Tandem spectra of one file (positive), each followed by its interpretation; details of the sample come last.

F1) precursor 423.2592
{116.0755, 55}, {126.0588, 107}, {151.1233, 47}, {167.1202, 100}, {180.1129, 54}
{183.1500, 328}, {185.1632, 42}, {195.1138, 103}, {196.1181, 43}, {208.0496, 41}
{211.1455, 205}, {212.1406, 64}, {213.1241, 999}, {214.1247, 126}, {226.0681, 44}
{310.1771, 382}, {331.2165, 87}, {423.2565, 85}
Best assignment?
C21H35N4O5+; most likely C21H34N4O5 as [M+H]+. No structure assigned. Likely class: Polypeptides. Estimated probability 0.96. Observed at 2.1 min.
Possible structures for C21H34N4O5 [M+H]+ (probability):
  CC(C)CC(N)C(=O)N1CCCC1C(=O)N1CCCC1C(=O)N1CCCC1C(=O)O (in silico): 10%
  CCC(C)C(N)C(=O)N1CCCC1C(=O)N1CCCC1C(=O)N1CCCC1C(=O)O (in silico): 9%
  none of these: 81%
Annotated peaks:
  m/z 310.1771 C15H24N3O4+
  m/z 213.1241 C10H17N2O3+
  m/z 212.1406 C10H18N3O2+
  m/z 211.1455 C11H19N2O2+
  m/z 195.1138 C10H15N2O2+
  m/z 183.1500 C10H19N2O+
  m/z 180.1129 C9H14N3O+
  m/z 151.1233 C9H15N2+

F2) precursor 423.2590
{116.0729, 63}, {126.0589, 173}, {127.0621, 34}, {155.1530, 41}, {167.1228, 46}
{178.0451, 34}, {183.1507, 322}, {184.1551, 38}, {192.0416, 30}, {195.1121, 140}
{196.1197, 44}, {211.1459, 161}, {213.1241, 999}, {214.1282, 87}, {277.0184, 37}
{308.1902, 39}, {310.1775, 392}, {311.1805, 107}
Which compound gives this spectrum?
C21H35N4O5+; most likely C21H34N4O5 as [M+H]+. No structure assigned. Likely class: Polypeptides. Estimated probability 0.94. Observed at 2.2 min.
Possible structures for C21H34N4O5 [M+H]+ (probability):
  CC(C)CC(N)C(=O)N1CCCC1C(=O)N1CCCC1C(=O)N1CCCC1C(=O)O (in silico): 12%
  CCC(C)C(N)C(=O)N1CCCC1C(=O)N1CCCC1C(=O)N1CCCC1C(=O)O (in silico): 9%
  none of these: 79%
Annotated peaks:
  m/z 310.1775 C15H24N3O4+
  m/z 213.1241 C10H17N2O3+
  m/z 211.1459 C11H19N2O2+
  m/z 196.1197 C7H18NO5+
  m/z 183.1507 C10H19N2O+

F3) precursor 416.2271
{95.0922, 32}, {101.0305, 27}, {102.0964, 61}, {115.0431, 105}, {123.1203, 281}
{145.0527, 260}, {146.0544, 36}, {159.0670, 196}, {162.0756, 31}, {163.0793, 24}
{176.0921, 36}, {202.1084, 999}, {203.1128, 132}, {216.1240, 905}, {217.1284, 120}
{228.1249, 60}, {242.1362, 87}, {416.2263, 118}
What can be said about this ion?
C20H34NO8+; most likely C20H33NO8 as [M+H]+. No structure assigned. Estimated probability 0.96. Observed at 2.9 min.
Possible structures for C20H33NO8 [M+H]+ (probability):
  COC(=O)CCC(=O)OCCN1C(C)(C)CC(OC(=O)CCC(=O)O)CC1(C)C (in silico): 17%
  none of these: 83%
Annotated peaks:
  m/z 416.2263 C20H34NO8+ (precursor)
  m/z 228.1249 C11H18NO4+
  m/z 216.1240 C10H18NO4+
  m/z 202.1084 C9H16NO4+
  m/z 159.0670 C7H11O4+
  m/z 145.0527 C9H7NO+•
  m/z 115.0431 C8H5N+•

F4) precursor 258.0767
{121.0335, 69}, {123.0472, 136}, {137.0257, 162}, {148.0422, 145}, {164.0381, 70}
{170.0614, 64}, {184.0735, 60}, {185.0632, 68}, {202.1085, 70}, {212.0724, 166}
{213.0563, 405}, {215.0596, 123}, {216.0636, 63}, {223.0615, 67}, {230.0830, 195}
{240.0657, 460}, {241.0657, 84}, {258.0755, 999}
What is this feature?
C14H12NO4+; most likely C14H11NO4 as [M+H]+. No structure assigned. Estimated probability 0.97. Observed at 3.3 min.
Possible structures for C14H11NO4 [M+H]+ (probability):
  Clitocybin A, O=C1c2cc(O)cc(O)c2CN1c1ccc(O)cc1: 15%
  none of these: 85%
Annotated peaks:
  m/z 258.0755 C14H12NO4+ (precursor)
  m/z 240.0657 C14H10NO3+
  m/z 230.0830 C13H12NO3+
  m/z 213.0563 C13H9O3+
  m/z 212.0724 C13H10NO2+
  m/z 170.0614 C11H8NO+

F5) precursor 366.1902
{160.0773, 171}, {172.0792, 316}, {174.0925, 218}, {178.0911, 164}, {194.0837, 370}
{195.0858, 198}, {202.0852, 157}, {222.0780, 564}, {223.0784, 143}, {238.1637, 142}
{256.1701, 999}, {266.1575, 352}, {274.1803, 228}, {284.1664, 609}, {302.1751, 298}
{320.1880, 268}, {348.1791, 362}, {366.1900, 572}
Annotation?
C19H28NO6+; most likely C19H27NO6 as [M+H]+. No structure assigned. Estimated probability 0.82. Observed at 3.5 min.
Annotated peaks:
  m/z 366.1900 C19H28NO6+ (precursor)
  m/z 320.1880 C18H26NO4+
  m/z 302.1751 C18H24NO3+
  m/z 284.1664 C18H22NO2+
  m/z 274.1803 C17H24NO2+
  m/z 266.1575 C18H20NO+
  m/z 256.1701 C17H22NO+
  m/z 222.0780 C11H12NO4+
  m/z 195.0858 C7H15O6+
  m/z 194.0837 C10H12NO3+
  m/z 174.0925 C11H12NO+
  m/z 160.0773 C10H10NO+

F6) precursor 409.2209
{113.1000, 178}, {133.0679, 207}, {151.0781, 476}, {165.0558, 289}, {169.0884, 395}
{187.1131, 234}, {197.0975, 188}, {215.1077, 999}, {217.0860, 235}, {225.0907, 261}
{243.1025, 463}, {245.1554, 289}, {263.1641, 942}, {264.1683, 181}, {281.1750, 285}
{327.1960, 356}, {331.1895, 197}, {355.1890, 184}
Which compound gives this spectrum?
C22H33O7+; most likely C22H32O7 as [M+H]+. No structure assigned. Estimated probability 0.90. Observed at 4.1 min.
Possible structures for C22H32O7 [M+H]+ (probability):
  Trichodermatide A, CCCCCCC1OC23CCC(O)C4(O)OC5=C(C(=O)C(O)CC5)C(CC1O2)C34: 41%
  none of these: 59%
Annotated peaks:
  m/z 327.1960 C21H27O3+
  m/z 281.1750 C16H25O4+
  m/z 263.1641 C16H23O3+
  m/z 245.1554 C16H21O2+
  m/z 217.0860 C13H13O3+
  m/z 215.1077 C14H15O2+
  m/z 197.0975 C14H13O+
  m/z 187.1131 C13H15O+
  m/z 165.0558 C9H9O3+

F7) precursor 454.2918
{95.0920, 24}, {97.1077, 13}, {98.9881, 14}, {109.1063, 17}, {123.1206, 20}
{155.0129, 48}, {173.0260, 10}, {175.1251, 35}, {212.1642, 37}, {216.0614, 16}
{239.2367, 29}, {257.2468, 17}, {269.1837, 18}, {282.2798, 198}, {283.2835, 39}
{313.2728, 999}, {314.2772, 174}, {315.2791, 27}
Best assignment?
lysophosphatidylethanolamine; LPE 16:0; C21H44NO7P; [M+H]+. Observed at 6.0 min.
Annotated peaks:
  m/z 282.2798 C18H36NO+

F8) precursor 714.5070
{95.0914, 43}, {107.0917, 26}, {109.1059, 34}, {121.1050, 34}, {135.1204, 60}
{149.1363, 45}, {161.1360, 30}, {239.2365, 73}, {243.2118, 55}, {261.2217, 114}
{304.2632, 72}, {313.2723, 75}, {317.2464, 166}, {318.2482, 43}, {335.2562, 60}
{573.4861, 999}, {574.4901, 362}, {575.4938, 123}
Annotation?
PE 34:3, C39H72NO8P, [M+H]+; phosphatidylethanolamine by its class-specific fragments. Observed at 8.2 min.
Annotated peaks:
  m/z 261.2217 C18H29O+
  m/z 243.2118 C18H27+
  m/z 239.2365 C16H31O+

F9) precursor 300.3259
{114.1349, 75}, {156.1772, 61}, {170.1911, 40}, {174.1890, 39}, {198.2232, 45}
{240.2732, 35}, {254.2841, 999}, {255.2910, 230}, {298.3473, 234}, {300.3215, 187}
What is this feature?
Ion formula C19H42NO+; adduct and structure open. Estimated probability 1.00. Observed at 9.4 min.
Annotated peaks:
  m/z 254.2841 C17H36N+
  m/z 198.2232 C13H28N+
  m/z 170.1911 C11H24N+

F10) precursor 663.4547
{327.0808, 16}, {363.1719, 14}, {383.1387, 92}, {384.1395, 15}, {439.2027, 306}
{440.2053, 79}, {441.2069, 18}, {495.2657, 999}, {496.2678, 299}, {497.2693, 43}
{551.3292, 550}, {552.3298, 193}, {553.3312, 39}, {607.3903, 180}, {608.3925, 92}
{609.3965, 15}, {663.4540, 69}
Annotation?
C42H63O4P, seen as [M+H]+. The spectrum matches Tris(2,4-di-tert-butylphenyl)phosphate, CC(C)(C)c1ccc(OP(=O)(Oc2ccc(C(C)(C)C)cc2C(C)(C)C)Oc2ccc(C(C)(C)C)cc2C(C)(C)C)c(C(C)(C)C)c1 (MSI level 2). Observed at 10.2 min.
Annotated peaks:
  m/z 663.4540 C42H64O4P+ (precursor)
  m/z 607.3903 C38H56O4P+
  m/z 551.3292 C34H48O4P+
  m/z 495.2657 C30H40O4P+
  m/z 439.2027 C26H32O4P+

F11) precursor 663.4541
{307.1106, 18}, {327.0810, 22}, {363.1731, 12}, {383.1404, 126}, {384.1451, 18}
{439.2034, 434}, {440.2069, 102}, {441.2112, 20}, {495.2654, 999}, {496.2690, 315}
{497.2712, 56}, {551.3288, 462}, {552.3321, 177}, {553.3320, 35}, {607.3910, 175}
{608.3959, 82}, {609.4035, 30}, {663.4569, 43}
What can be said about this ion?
Level 2: Tris(2,4-di-tert-butylphenyl)phosphate | C42H63O4P | [M+H]+ | CC(C)(C)c1ccc(OP(=O)(Oc2ccc(C(C)(C)C)cc2C(C)(C)C)Oc2ccc(C(C)(C)C)cc2C(C)(C)C)c(C(C)(C)C)c1. Observed at 10.3 min.
Annotated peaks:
  m/z 663.4569 C42H64O4P+ (precursor)
  m/z 607.3910 C38H56O4P+
  m/z 551.3288 C34H48O4P+
  m/z 495.2654 C30H40O4P+
  m/z 439.2034 C26H32O4P+
  m/z 383.1404 C22H24O4P+

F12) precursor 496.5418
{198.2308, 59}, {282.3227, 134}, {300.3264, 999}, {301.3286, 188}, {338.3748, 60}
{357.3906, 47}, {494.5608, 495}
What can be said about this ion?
Ion formula C33H70NO+; adduct and structure open. Estimated probability 1.00. Observed at 11.4 min.
Annotated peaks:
  m/z 300.3264 C19H42NO+

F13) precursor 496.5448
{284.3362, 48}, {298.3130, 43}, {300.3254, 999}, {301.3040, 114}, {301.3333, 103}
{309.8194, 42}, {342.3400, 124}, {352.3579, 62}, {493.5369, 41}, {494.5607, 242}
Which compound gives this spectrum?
Ion formula C33H70NO+; adduct and structure open. Estimated probability 1.00. Observed at 12.0 min.
Annotated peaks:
  m/z 300.3254 C19H42NO+
  m/z 298.3130 C19H40NO+

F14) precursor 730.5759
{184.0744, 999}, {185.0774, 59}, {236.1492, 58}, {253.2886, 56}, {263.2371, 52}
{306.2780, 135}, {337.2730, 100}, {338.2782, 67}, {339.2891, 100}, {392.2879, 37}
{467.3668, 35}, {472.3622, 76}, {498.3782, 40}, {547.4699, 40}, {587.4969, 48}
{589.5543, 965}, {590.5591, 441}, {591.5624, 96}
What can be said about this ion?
Ion formula C41H81NO7P+; adduct and structure open. Estimated probability 0.99. Observed at 12.2 min.
Annotated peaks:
  m/z 339.2891 C21H39O3+
  m/z 337.2730 C21H37O3+
  m/z 263.2371 C18H31O+
  m/z 253.2886 C18H37+
  m/z 184.0744 C5H15NO4P+

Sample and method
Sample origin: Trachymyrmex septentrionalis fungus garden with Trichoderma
Acquired on: impact
Extract: dichloromethane-methanol 2:1
Material: fungus garden
Project: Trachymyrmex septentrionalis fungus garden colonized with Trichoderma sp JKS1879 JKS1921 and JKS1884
